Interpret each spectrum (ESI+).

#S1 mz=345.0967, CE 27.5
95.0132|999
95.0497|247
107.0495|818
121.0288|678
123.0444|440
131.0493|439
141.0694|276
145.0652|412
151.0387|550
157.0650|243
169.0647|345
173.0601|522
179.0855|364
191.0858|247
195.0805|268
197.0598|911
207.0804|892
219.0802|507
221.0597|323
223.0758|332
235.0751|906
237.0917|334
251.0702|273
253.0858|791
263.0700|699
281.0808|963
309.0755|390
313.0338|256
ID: Fragment formulas: 281.0808 C17H13O4+, 95.0132 C5H3O2+. The ion is C18H17O7+. Estimated probability 1.00.

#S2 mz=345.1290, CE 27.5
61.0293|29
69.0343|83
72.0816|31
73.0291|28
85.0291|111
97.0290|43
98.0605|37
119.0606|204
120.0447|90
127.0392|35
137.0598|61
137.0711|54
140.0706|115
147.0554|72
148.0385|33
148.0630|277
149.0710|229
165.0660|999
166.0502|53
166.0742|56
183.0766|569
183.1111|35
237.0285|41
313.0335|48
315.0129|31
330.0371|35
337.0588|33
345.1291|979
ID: Assigned ions: 183.0766 C8H11N2O3+, 165.0660 C8H9N2O2+, 149.0710 C8H9N2O+, 119.0606 C7H7N2+. C14H21N2O8+; most likely C14H20N2O8 as [M+H]+. No structure assigned. Estimated probability 0.94.

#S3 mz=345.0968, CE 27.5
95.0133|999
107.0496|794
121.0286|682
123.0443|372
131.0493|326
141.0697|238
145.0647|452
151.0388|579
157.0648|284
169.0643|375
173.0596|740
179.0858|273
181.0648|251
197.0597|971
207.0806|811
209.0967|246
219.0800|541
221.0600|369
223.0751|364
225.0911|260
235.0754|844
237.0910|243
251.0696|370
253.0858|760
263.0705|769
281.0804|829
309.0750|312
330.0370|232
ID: Assigned ions: 235.0754 C16H11O2+, 197.0597 C13H9O2+, 95.0133 C5H3O2+. C18H17O7+; most likely C18H16O7 as [M+H]+. No structure assigned. Estimated probability 0.94.

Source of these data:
Species named by the depositors: Michelia maudiae
Instrument: Q Exactive
Title: Reference metabolome of Michelia maudiae, several tissues, redundant spectra removed
